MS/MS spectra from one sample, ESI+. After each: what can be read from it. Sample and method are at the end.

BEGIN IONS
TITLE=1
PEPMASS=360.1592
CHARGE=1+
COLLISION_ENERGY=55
180.0892 8
179.0859 100 C14H11+
178.0780 51 C14H10+•
165.0702 5 C13H9+
129.0182 3
121.0652 33 C8H9O+
106.0868 4
103.0547 4 C8H7+
95.0496 3
93.0704 5 C7H9+
88.0763 5 C4H10NO+
70.0659 7 C4H8N+
END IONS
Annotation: The ion is C23H22NO3+. RT = 602 s

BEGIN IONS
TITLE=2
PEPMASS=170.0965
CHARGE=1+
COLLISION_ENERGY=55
170.0966 100 C12H12N+ precursor
153.0701 6 C12H9+ loss of NH3
152.0622 3
142.0654 3
128.0498 4 C9H6N+ loss of C3H6
115.0546 4 C9H7+ loss of C3H5N
93.0579 75 C6H7N+•
92.0501 40 C6H6N+ loss of C6H6
72.0452 8
65.0394 3 C5H5+
56.9656 6
END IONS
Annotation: The ion is C12H12N+. RT = 603 s

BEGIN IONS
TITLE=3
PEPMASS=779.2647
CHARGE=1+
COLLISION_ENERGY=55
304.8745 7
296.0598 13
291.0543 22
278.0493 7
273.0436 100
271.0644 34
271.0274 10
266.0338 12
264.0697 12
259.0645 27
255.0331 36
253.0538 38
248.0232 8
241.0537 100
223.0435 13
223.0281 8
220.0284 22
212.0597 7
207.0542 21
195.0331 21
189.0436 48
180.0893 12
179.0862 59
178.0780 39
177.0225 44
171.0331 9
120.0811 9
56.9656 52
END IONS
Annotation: No annotation. RT = 603 s

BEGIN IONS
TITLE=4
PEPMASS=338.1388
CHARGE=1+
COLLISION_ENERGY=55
304.8686 21
195.0806 5 C14H11O+
180.0890 6
179.0858 100 C14H11+
178.0779 65 C14H10+•
177.0700 4 C14H9+
167.0857 23 C13H11+
165.0699 11 C13H9+
123.1172 4
116.0707 4
114.0552 10 C5H8NO2+
109.1015 3
97.1017 3
95.0861 8 C7H11+
93.0705 3
84.0814 3
83.0861 6 C6H11+
81.0705 11 C6H9+
70.0659 30 C4H8N+
69.0706 11 C5H9+
67.0550 6 C5H7+
65.8877 3
57.0708 5 C4H9+
55.0551 10 C4H7+
END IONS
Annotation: The ion is C20H20NO4+. RT = 604 s

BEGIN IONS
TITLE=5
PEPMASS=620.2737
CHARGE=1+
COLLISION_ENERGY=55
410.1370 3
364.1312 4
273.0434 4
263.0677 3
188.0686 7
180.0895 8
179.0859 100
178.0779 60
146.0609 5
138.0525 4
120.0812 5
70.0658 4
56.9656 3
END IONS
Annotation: No confident match or formula. RT = 604 s

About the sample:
Organism or sample type: Bacteroides fragilis
Mass spectrometer: Thermo Q-Exactive HF
Preparation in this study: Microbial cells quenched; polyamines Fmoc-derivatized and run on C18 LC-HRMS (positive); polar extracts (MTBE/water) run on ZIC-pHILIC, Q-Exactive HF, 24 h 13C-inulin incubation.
Sample: material: microbial cells; treatment: 13C-labelled inulin tracer; time: 24 h; strain: ATCC 25285; method: Fmoc-derivatization-LC-HRMS
Title: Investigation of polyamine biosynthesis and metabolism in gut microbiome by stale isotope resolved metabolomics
